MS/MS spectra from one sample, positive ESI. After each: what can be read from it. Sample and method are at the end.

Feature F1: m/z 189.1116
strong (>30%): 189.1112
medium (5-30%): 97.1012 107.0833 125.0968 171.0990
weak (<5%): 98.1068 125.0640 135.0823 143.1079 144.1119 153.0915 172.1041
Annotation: Neutral formula C9H16O4 ([M+H]+); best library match Azelaic acid, SMILES O=C(O)CCCCCCCC(=O)O. Elutes at 3.1 min.
Annotated peaks: 97.1012: C7H13+ (loss of C2H4O4); 125.0968: C8H13O+ (loss of CH2O2 + H2O); 135.0823: C9H11O+ (loss of 3 H2O); 143.1079: C8H15O2+ (loss of CH2O2); 153.0915: C9H13O2+ (loss of 2 H2O); 189.1112: precursor

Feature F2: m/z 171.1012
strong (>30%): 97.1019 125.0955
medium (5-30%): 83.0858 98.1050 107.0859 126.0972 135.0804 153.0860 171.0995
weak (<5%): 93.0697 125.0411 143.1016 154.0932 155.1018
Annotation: Ion formula C9H15O3+; adduct and structure open. Elutes at 3.1 min.
Annotated peaks: 83.0858: C6H11+ (loss of C3H4O3); 93.0697: C7H9+ (loss of C2H6O3); 97.1019: C7H13+ (loss of C2H2O3); 107.0859: C8H11+ (loss of CH2O2 + H2O); 125.0955: C8H13O+ (loss of CH2O2); 135.0804: C9H11O+ (loss of 2 H2O)

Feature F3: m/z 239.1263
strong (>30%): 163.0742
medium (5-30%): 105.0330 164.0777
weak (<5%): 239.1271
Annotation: C13H19O4+; most likely C13H18O4 as [M+H]+. No structure assigned. Elutes at 3.9 min.
Chance of each structure for C13H18O4 [M+H]+: 1-(2-hydroxypropoxy)propan-2-yl benzoate, CC(O)COCC(C)OC(=O)c1ccccc1 0.30; 3-(3-hydroxypropoxy)propyl benzoate, O=C(OCCCOCCCO)c1ccccc1 0.12; 2-(2-hydroxypropoxy)propyl benzoate, CC(O)COC(C)COC(=O)c1ccccc1 0.06; 1-(1-hydroxypropan-2-yloxy)propan-2-yl benzoate, CC(CO)OCC(C)OC(=O)c1ccccc1 0.06; 2-(1-hydroxypropan-2-yloxy)propyl benzoate, CC(CO)OC(C)COC(=O)c1ccccc1 0.03; not listed 0.43
Annotated peaks: 105.0330: C7H5O+; 163.0742: C10H11O2+ (loss of C3H8O2); 239.1271: precursor

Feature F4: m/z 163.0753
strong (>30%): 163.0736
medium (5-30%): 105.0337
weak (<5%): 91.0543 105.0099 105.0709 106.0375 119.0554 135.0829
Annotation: Ion formula C10H11O2+; adduct and structure open. May be an in-source fragment. Elutes at 4.0 min.
Annotated peaks: 91.0543: C7H7+ (loss of C3H4O2); 105.0337: C7H5O+ (loss of C3H6O); 163.0736: precursor

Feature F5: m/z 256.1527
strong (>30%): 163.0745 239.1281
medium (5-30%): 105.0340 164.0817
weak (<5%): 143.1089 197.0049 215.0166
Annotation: C13H22NO4+; most likely C13H18O4 as [M+NH4]+. No structure assigned. Class: Benzene and substituted derivatives. Elutes at 4.1 min.
Annotated peaks: 105.0340: C7H5O+; 163.0745: C10H11O2+ (loss of C3H11NO2); 239.1281: C13H19O4+ (loss of NH3)

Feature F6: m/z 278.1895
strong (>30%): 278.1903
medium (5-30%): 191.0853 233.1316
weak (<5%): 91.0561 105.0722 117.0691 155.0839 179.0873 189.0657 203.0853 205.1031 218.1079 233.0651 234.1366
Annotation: Ion formula C20H24N+; adduct and structure open. Elutes at 4.2 min.
Annotated peaks: 117.0691: C9H9+; 155.0839: C12H11+; 179.0873: C14H11+ (loss of C6H13N); 191.0853: C15H11+ (loss of C5H13N); 205.1031: C16H13+ (loss of C4H11N); 233.1316: C18H17+ (loss of C2H7N); 278.1903: precursor

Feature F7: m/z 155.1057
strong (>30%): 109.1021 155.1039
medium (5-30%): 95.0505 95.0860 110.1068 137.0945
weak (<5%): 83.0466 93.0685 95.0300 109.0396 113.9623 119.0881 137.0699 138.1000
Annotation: C9H15O2+; most likely C9H14O2 as [M+H]+. No structure assigned. Elutes at 4.3 min.
Chance of each structure for C9H14O2 [M+H]+: 2-nonen-4-olide, CCCCCC1C=CC(=O)O1 0.43; 2-butan-2-yl-2,3-dihydropyran-6-one, CCC(C)C1CC=CC(=O)O1 0.05; 2-butyl-3-methyl-2H-furan-5-one, CCCCC1OC(=O)C=C1C 0.03; not listed 0.49
Annotated peaks: 95.0505: C6H7O+ (loss of C3H8O); 95.0860: C7H11+ (loss of C2H4O2); 109.1021: C8H13+ (loss of CH2O2); 137.0945: C9H13O+ (loss of H2O)

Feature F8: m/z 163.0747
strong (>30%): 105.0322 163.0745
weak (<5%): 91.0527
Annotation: Ion formula C10H11O2+; adduct and structure open. May be an in-source fragment. Elutes at 5.3 min.
Annotated peaks: 91.0527: C7H7+ (loss of C3H4O2); 105.0322: C7H5O+ (loss of C3H6O); 163.0745: precursor

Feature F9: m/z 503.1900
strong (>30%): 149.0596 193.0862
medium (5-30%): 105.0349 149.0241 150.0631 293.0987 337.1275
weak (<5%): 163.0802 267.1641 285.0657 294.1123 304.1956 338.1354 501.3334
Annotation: C26H31O10+; most likely C26H30O10 as [M+H]+. No structure assigned. Elutes at 5.6 min.
Chance of each structure for C26H30O10 [M+H]+: O=C(CCC(=O)OCCOCCOC(=O)c1ccccc1)OCCOCCOC(=O)c1ccccc1 (in silico) 0.22; not listed 0.78
Annotated peaks: 105.0349: C7H5O+; 149.0241: C8H5O3+; 149.0596: C9H9O2+; 193.0862: C11H13O3+; 337.1275: C17H21O7+

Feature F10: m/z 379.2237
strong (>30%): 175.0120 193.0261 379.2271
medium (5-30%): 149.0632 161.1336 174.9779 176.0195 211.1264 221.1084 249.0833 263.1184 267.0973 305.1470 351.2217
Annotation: Unknown. Elutes at 5.7 min.

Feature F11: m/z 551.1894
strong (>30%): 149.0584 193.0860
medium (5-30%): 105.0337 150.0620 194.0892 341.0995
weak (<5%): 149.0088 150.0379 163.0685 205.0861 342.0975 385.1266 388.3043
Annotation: C30H31O10+; most likely C30H30O10 as [M+H]+. No structure assigned. Class: Benzene and substituted derivatives. Elutes at 6.1 min.
Chance of each structure for C30H30O10 [M+H]+: O=C(OCCOCCOC(=O)c1ccccc1C(=O)OCCOCCOC(=O)c1ccccc1)c1ccccc1 (in silico) 0.22; not listed 0.78
Annotated peaks: 105.0337: C7H5O+; 149.0584: C9H9O2+; 193.0860: C11H13O3+; 341.0995: C19H17O6+

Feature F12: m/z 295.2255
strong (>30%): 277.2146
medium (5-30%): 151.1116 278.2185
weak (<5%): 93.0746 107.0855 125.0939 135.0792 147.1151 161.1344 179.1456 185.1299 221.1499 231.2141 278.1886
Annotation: C18H31O3+; most likely C18H30O3 as [M+H]+. No structure assigned. Elutes at 6.1 min.
Annotated peaks: 151.1116: C10H15O+; 161.1344: C12H17+; 277.2146: C18H29O2+ (loss of H2O)

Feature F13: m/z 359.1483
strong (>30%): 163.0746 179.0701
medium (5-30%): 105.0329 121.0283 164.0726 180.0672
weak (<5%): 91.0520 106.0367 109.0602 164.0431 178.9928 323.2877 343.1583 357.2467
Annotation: C20H23O6+; most likely C20H22O6 as [M+H]+. No structure assigned. Class: Benzene and substituted derivatives. Elutes at 6.3 min.
Annotated peaks: 105.0329: C7H5O+; 121.0283: C7H5O2+; 163.0746: C10H11O2+; 179.0701: C10H11O3+

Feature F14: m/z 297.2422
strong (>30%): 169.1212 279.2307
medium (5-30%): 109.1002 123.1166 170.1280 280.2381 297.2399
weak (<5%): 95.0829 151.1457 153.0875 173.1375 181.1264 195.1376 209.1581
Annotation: Ion formula C18H33O3+; adduct and structure open. Elutes at 6.3 min.
Annotated peaks: 109.1002: C8H13+; 123.1166: C9H15+; 169.1212: C10H17O2+; 195.1376: C12H19O2+; 279.2307: C18H31O2+ (loss of H2O); 297.2399: precursor

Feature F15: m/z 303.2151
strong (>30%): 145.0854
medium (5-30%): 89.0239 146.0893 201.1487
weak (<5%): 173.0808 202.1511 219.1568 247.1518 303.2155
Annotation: C16H31O5+; most likely C16H30O5 as [M+H]+. No structure assigned. Elutes at 6.7 min.
Chance of each structure for C16H30O5 [M+H]+: dibutyl 2-butoxybutanedioate, CCCCOC(=O)CC(OCCCC)C(=O)OCCCC 0.50; bis(2-methylpropyl) 2-(2-methylpropoxy)butanedioate, CC(C)COC(=O)CC(OCC(C)C)C(=O)OCC(C)C 0.15; not listed 0.35
Annotated peaks: 89.0239: C3H5O3+; 145.0854: C7H13O3+; 201.1487: C11H21O3+; 303.2155: precursor

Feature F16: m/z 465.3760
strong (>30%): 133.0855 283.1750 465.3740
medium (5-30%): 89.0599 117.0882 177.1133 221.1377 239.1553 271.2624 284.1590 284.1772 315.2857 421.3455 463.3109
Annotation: C25H53O7+; most likely C25H52O7 as [M+H]+. No structure assigned. Elutes at 6.8 min.
Chance of each structure for C25H52O7 [M+H]+: CCCCCCCCCCCCCOCCOCCOCCOCCOCCOCCO 0.34; CC(C)CCCCCCCCCCOCCOCCOCCOCCOCCOCCO 0.13; not listed 0.53
Annotated peaks: 271.2624: C17H35O2+; 283.1750: C12H27O7+; 465.3740: precursor

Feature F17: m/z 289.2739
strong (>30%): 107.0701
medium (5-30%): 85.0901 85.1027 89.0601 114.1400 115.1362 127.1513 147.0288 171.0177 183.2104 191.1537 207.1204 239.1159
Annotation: C17H37O3+; most likely C17H36O3 as [M+H]+. No structure assigned. Elutes at 6.8 min.
Chance of each structure for C17H36O3 [M+H]+: 2-(2-tridecoxyethoxy)ethanol, CCCCCCCCCCCCCOCCOCCO 0.39; 2-[2-(11-methyldodecoxy)ethoxy]ethanol, CC(C)CCCCCCCCCCOCCOCCO 0.04; not listed 0.57
Annotated peaks: 85.1027: C6H13+; 107.0701: C4H11O3+; 183.2104: C13H27+

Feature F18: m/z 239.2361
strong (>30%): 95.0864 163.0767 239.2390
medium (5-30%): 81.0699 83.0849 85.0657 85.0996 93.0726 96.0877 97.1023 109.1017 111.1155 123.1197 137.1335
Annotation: Ion formula C16H31O+; adduct and structure open. Class: Fatty Acyls. Elutes at 7.6 min.
Annotated peaks: 81.0699: C6H9+; 83.0849: C6H11+; 85.0657: C5H9O+; 85.0996: C6H13+; 95.0864: C7H11+; 97.1023: C7H13+; 109.1017: C8H13+; 111.1155: C8H15+; 137.1335: C10H17+; 239.2390: precursor

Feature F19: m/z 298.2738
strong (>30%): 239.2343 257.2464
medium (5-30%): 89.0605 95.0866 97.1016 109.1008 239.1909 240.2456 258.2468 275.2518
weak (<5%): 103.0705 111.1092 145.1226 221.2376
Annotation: Ion formula C18H36NO2+; adduct and structure open. Elutes at 7.6 min.
Annotated peaks: 95.0866: C7H11+; 97.1016: C7H13+; 109.1008: C8H13+; 257.2464: C16H33O2+ (loss of C2H3N)

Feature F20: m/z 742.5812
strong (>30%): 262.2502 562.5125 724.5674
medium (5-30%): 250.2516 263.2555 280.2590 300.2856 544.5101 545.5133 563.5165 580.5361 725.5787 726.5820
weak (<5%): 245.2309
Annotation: C42H80NO9+; most likely C42H79NO9 as [M+H]+. No structure assigned. Elutes at 9.0 min.
Annotated peaks: 250.2516: C17H32N+; 262.2502: C18H32N+; 544.5101: C36H66NO2+; 580.5361: C36H70NO4+; 724.5674: C42H78NO8+ (loss of H2O)

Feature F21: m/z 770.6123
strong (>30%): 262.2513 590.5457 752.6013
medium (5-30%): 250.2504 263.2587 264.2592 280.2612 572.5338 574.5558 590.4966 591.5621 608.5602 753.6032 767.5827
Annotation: C44H84NO9+; most likely C44H83NO9 as [M+H]+. No structure assigned. Elutes at 9.4 min.
Annotated peaks: 250.2504: C17H32N+; 262.2513: C18H32N+; 280.2612: C18H34NO+; 574.5558: C38H72NO2+; 590.4966: C33H68NO7+; 590.5457: C38H72NO3+; 608.5602: C38H74NO4+; 752.6013: C44H82NO8+ (loss of H2O)

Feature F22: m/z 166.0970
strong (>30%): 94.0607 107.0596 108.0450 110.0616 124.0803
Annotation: C8H12N3O+; most likely C8H11N3O as [M+H]+. No structure assigned. Elutes at 9.9 min.
Chance of each structure: NCC1C=CC(c2cnc[nH]2)O1 as [M+H]+ 0.05; 2-methanehydrazonoyl-1,6-dimethylpyridin-1-ium-3-ol, Cc1ccc(O)c(C=NN)[n+]1C as [M]+ 0.04; 3-methyl-2,4-dihydro-1H-pyrido[3,4-d]pyrimidin-2-ol, CN1Cc2ccncc2NC1O as [M+H]+ 0.03; not listed 0.88
Annotated peaks: 107.0596: C6H7N2+ (loss of C2H5NO); 108.0450: C6H6NO+ (loss of C2H6N2); 110.0616: C6H8NO+ (loss of C2H4N2)

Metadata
Sample origin: Homo sapiens
MS platform: maXis
Study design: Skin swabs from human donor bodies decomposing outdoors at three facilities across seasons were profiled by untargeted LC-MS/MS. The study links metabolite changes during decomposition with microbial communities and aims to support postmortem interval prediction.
Run details: treatment: decomposition of donor body outdoors; extract: 80% methanol; method: reverse phase C18, positive ESI, maXis II; material: skin swab; clinical group: deceased
Data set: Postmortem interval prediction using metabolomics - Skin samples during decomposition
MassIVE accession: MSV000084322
